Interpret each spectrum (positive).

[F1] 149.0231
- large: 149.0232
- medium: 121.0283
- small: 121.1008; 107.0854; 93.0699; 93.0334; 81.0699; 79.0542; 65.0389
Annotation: Composition C8H5O3+; not identified further. tR 6.7 min.
Peaks: 65.0389 = C5H5+ loss of C3O3; 93.0334 = C6H5O+ loss of C2O2; 121.0283 = C7H5O2+ loss of CO; 149.0232 = C8H5O3+ precursor

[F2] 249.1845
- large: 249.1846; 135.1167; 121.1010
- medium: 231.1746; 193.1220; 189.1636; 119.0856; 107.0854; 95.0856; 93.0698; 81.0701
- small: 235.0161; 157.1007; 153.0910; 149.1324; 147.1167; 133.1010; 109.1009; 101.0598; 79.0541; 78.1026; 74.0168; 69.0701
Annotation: Composition C16H25O2+; not identified further. tR 6.7 min.
Peaks: 69.0701 = C5H9+; 79.0541 = C6H7+; 81.0701 = C6H9+; 93.0698 = C7H9+; 95.0856 = C7H11+; 101.0598 = C5H9O2+; 107.0854 = C8H11+; 109.1009 = C8H13+; 119.0856 = C9H11+; 121.1010 = C9H13+; 133.1010 = C10H13+; 135.1167 = C10H15+; 147.1167 = C11H15+; 149.1324 = C11H17+; 153.0910 = C9H13O2+ loss of C7H12; 189.1636 = C14H21+ loss of C2H4O2; 193.1220 = C12H17O2+ loss of C4H8; 231.1746 = C16H23O+ loss of H2O; 249.1846 = C16H25O2+ precursor

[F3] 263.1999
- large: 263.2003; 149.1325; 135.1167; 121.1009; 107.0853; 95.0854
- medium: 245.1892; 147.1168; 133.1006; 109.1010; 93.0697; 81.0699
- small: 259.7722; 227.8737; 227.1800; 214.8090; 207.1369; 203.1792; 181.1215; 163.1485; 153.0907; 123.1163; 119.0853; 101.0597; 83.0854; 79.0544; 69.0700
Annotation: Composition C17H27O2+; not identified further. tR 6.7 min.
Peaks: 69.0700 = C5H9+; 79.0544 = C6H7+; 81.0699 = C6H9+; 83.0854 = C6H11+; 93.0697 = C7H9+; 95.0854 = C7H11+; 101.0597 = C5H9O2+; 107.0853 = C8H11+; 109.1010 = C8H13+; 119.0853 = C9H11+; 121.1009 = C9H13+; 123.1163 = C9H15+; 133.1006 = C10H13+; 135.1167 = C10H15+; 147.1168 = C11H15+; 149.1325 = C11H17+; 153.0907 = C9H13O2+; 163.1485 = C12H19+; 181.1215 = C11H17O2+ loss of C6H10; 203.1792 = C15H23+ loss of C2H4O2; 207.1369 = C13H19O2+ loss of C4H8; 227.1800 = C17H23+ loss of 2 H2O; 245.1892 = C17H25O+ loss of H2O; 263.2003 = C17H27O2+ precursor

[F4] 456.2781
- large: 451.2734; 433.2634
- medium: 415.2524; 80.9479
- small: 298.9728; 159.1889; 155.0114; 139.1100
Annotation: Not annotated. tR 6.7 min.

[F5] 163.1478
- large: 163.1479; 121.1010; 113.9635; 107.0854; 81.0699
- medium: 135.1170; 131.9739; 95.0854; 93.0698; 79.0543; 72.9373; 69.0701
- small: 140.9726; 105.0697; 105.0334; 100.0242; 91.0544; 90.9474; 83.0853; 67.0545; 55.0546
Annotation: Composition C12H19+; not identified further. tR 6.7 min.
Peaks: 55.0546 = C4H7+; 67.0545 = C5H7+ loss of C7H12; 69.0701 = C5H9+ loss of C7H10; 79.0543 = C6H7+ loss of C6H12; 81.0699 = C6H9+ loss of C6H10; 83.0853 = C6H11+ loss of C6H8; 91.0544 = C7H7+ loss of C5H12; 93.0698 = C7H9+ loss of C5H10; 95.0854 = C7H11+ loss of C5H8; 105.0697 = C8H9+ loss of C4H10; 107.0854 = C8H11+ loss of C4H8; 121.1010 = C9H13+ loss of C3H6; 135.1170 = C10H15+ loss of C2H4; 163.1479 = C12H19+ precursor

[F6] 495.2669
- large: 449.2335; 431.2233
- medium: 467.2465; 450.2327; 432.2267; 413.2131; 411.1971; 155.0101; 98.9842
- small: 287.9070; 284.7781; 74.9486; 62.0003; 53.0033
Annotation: Not annotated. tR 6.7 min.

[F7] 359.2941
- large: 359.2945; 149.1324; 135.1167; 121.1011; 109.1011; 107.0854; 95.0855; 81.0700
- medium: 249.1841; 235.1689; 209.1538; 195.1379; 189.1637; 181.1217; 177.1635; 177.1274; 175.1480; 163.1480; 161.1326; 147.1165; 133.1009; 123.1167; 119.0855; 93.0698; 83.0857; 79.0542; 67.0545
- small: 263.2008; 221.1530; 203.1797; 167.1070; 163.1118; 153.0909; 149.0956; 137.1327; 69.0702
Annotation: [M+H-H2O]+ of Lithocholic acid (C24H40O3); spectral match. C12CCC3CC(O)CCC3(C)C1CCC1(C)C(C(C)CCC(=O)O)CCC21. tR 6.8 min.
Peaks: 67.0545 = C5H7+; 69.0702 = C5H9+; 79.0542 = C6H7+; 81.0700 = C6H9+; 83.0857 = C6H11+; 93.0698 = C7H9+; 95.0855 = C7H11+; 107.0854 = C8H11+; 109.1011 = C8H13+; 119.0855 = C9H11+; 121.1011 = C9H13+; 123.1167 = C9H15+; 133.1009 = C10H13+; 135.1167 = C10H15+; 137.1327 = C10H17+; 147.1165 = C11H15+; 149.0956 = C10H13O+; 149.1324 = C11H17+; 153.0909 = C9H13O2+; 161.1326 = C12H17+; 163.1118 = C11H15O+; 163.1480 = C12H19+; 167.1070 = C10H15O2+; 175.1480 = C13H19+; 177.1274 = C12H17O+; 177.1635 = C13H21+; 181.1217 = C11H17O2+; 189.1637 = C14H21+; 195.1379 = C12H19O2+; 203.1797 = C15H23+; 209.1538 = C13H21O2+; 221.1530 = C14H21O2+; 235.1689 = C15H23O2+; 249.1841 = C16H25O2+; 263.2008 = C17H27O2+ loss of C7H12; 359.2945 = C24H39O2+ precursor

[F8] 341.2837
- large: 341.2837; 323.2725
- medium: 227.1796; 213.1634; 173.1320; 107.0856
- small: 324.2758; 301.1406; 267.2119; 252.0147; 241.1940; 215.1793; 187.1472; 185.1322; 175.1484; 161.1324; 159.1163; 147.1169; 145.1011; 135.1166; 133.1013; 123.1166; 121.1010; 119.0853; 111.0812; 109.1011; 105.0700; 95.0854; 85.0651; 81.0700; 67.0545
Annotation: Composition C24H37O+; not identified further. tR 6.8 min.
Peaks: 67.0545 = C5H7+; 81.0700 = C6H9+; 85.0651 = C5H9O+; 95.0854 = C7H11+; 105.0700 = C8H9+; 107.0856 = C8H11+; 109.1011 = C8H13+; 111.0812 = C7H11O+; 119.0853 = C9H11+; 121.1010 = C9H13+; 123.1166 = C9H15+; 133.1013 = C10H13+; 135.1166 = C10H15+; 145.1011 = C11H13+; 147.1169 = C11H15+; 159.1163 = C12H15+; 161.1324 = C12H17+; 173.1320 = C13H17+; 175.1484 = C13H19+; 185.1322 = C14H17+; 187.1472 = C14H19+; 213.1634 = C16H21+; 215.1793 = C16H23+; 227.1796 = C17H23+; 241.1940 = C18H25+; 323.2725 = C24H35+ loss of H2O; 341.2837 = C24H37O+ precursor

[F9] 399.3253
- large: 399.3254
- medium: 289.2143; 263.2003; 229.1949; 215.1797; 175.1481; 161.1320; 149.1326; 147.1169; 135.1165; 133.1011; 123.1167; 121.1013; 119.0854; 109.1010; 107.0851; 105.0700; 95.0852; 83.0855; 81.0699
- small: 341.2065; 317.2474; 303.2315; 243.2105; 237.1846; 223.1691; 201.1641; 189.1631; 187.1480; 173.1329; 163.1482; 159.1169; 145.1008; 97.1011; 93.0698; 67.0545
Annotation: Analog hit: ChenoDeoxyCholic acid | CC(CCC(=O)O)C1CCC2C3C(O)CC4CC(O)CCC4(C)C3CCC12C | [M+H-2H2O]+ | delta +42.0470 | +C3H6. That gives C27H43O2+. The formula is firmer than the structure. tR 6.8 min.
Peaks: 67.0545 = C5H7+; 81.0699 = C6H9+; 83.0855 = C6H11+; 93.0698 = C7H9+; 95.0852 = C7H11+; 97.1011 = C7H13+; 105.0700 = C8H9+; 107.0851 = C8H11+; 109.1010 = C8H13+; 119.0854 = C9H11+; 121.1013 = C9H13+; 123.1167 = C9H15+; 133.1011 = C10H13+; 135.1165 = C10H15+; 145.1008 = C11H13+; 147.1169 = C11H15+; 149.1326 = C11H17+; 159.1169 = C12H15+; 161.1320 = C12H17+; 163.1482 = C12H19+; 173.1329 = C13H17+; 175.1481 = C13H19+; 187.1480 = C14H19+; 189.1631 = C14H21+; 201.1641 = C15H21+; 215.1797 = C16H23+; 223.1691 = C14H23O2+; 229.1949 = C17H25+; 237.1846 = C15H25O2+; 243.2105 = C18H27+; 263.2003 = C17H27O2+; 303.2315 = C20H31O2+ loss of C7H12; 317.2474 = C21H33O2+ loss of C6H10; 399.3254 = C27H43O2+ precursor

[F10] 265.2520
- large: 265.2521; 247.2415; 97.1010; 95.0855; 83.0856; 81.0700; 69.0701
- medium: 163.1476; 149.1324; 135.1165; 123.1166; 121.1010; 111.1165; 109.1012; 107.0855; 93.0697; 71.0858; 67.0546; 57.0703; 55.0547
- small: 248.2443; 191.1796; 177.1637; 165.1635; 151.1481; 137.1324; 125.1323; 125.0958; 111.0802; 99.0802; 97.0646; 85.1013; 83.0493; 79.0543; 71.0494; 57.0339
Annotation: FA 18:1, C18H34O2, [M+H-H2O]+ (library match). tR 6.9 min.
Peaks: 55.0547 = C4H7+; 57.0339 = C3H5O+; 57.0703 = C4H9+; 67.0546 = C5H7+; 69.0701 = C5H9+; 71.0494 = C4H7O+; 71.0858 = C5H11+; 79.0543 = C6H7+; 81.0700 = C6H9+; 83.0856 = C6H11+; 85.1013 = C6H13+; 93.0697 = C7H9+; 95.0855 = C7H11+; 97.0646 = C6H9O+; 97.1010 = C7H13+; 99.0802 = C6H11O+; 107.0855 = C8H11+; 109.1012 = C8H13+; 111.0802 = C7H11O+; 111.1165 = C8H15+; 121.1010 = C9H13+; 123.1166 = C9H15+; 125.0958 = C8H13O+; 125.1323 = C9H17+; 135.1165 = C10H15+; 137.1324 = C10H17+; 149.1324 = C11H17+; 151.1481 = C11H19+; 163.1476 = C12H19+; 165.1635 = C12H21+; 177.1637 = C13H21+ loss of C5H12O; 191.1796 = C14H23+ loss of C4H10O; 247.2415 = C18H31+ loss of H2O; 265.2521 = C18H33O+ precursor

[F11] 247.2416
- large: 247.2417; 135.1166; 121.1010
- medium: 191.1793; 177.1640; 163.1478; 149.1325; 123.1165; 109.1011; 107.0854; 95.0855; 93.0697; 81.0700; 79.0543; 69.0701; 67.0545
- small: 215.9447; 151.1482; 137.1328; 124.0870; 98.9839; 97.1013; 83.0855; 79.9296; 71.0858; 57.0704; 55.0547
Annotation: Composition C18H31+; not identified further. tR 6.9 min.
Peaks: 55.0547 = C4H7+; 57.0704 = C4H9+; 67.0545 = C5H7+; 69.0701 = C5H9+; 71.0858 = C5H11+; 79.0543 = C6H7+; 81.0700 = C6H9+; 83.0855 = C6H11+; 93.0697 = C7H9+; 95.0855 = C7H11+; 97.1013 = C7H13+; 107.0854 = C8H11+; 109.1011 = C8H13+; 121.1010 = C9H13+; 123.1165 = C9H15+; 135.1166 = C10H15+; 137.1328 = C10H17+; 149.1325 = C11H17+ loss of C7H14; 151.1482 = C11H19+ loss of C7H12; 163.1478 = C12H19+ loss of C6H12; 177.1640 = C13H21+ loss of C5H10; 191.1793 = C14H23+ loss of C4H8; 247.2417 = C18H31+ precursor

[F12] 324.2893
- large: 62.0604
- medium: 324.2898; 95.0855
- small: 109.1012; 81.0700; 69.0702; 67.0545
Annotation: [M+H]+ of NAE 18:2, C20H37NO2. tR 6.9 min.
Peaks: 62.0604 = C2H8NO+; 67.0545 = C5H7+; 69.0702 = C5H9+; 81.0700 = C6H9+; 95.0855 = C7H11+; 109.1012 = C8H13+; 324.2898 = C20H38NO2+ precursor

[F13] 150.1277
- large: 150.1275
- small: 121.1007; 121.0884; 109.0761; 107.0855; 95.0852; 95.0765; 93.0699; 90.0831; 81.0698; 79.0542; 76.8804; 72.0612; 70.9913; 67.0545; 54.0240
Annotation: Composition C10H16N+; not identified further. tR 6.9 min.
Peaks: 67.0545 = C5H7+ loss of C5H9N; 79.0542 = C6H7+ loss of C4H9N; 81.0698 = C6H9+ loss of C4H7N; 93.0699 = C7H9+ loss of C3H7N; 95.0852 = C7H11+ loss of C3H5N; 107.0855 = C8H11+ loss of C2H5N; 121.0884 = C8H11N+•; 121.1007 = C9H13+ loss of CH3N; 150.1275 = C10H16N+ precursor

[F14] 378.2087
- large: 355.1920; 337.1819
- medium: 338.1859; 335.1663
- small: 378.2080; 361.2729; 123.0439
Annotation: Unknown. tR 6.9 min.

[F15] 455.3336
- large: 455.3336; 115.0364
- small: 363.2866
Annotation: Composition C24H48NaO6+; not identified further. Class: Fatty Acyls. tR 7.0 min.
Peaks: 115.0364 = C3H8NaO3+; 363.2866 = C21H40NaO3+ loss of C3H8O3; 455.3336 = C24H48NaO6+ precursor

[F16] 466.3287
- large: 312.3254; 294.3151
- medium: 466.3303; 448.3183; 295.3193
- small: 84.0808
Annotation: Likely formula C23H48NO6P ([M+H]+, ion C23H49NO6P+). tR 7.0 min.
Candidates for C23H48NO6P [M+H]+, with the chance of each: 0.09 CCCCCCCCC=CCCCCCCCCNCCOP(=O)(O)OCC(O)CO (in silico); 0.91 none of these
Peaks: 84.0808 = C5H10N+; 294.3151 = C20H40N+; 312.3254 = C20H42NO+; 448.3183 = C23H47NO5P+ loss of H2O; 466.3303 = C23H49NO6P+ precursor

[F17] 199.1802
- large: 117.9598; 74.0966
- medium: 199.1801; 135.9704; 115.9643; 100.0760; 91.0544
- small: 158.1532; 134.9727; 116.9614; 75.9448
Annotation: Likely formula C11H22N2O ([M+H]+, ion C11H23N2O+). tR 7.3 min.
Candidates for C11H22N2O [M+H]+, with the chance of each: 0.38 3-cyclohexyl-1,1-diethylurea, CCN(CC)C(=O)NC1CCCCC1; 0.62 none of these
Peaks: 74.0966 = C4H12N+; 91.0544 = C7H7+; 100.0760 = C5H10NO+ loss of C6H13N; 158.1532 = C9H20NO+ loss of C2H3N; 199.1801 = C11H23N2O+ precursor

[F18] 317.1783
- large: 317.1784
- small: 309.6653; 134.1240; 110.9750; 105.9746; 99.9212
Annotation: No confident match or formula. tR 7.5 min.

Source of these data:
Species: Rattus
Mass spectrometer: Q Exactive
Study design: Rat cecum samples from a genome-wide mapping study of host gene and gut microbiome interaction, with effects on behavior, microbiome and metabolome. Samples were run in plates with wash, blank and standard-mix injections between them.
Preparation in this study: Cecum samples analysed by C18 reversed-phase UHPLC on a Thermo Q Exactive, positive polarity LC-MS/MS, 5 uL injection.
Sample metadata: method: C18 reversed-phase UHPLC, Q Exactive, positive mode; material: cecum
Title: SEED - Rat Cecum
Accession: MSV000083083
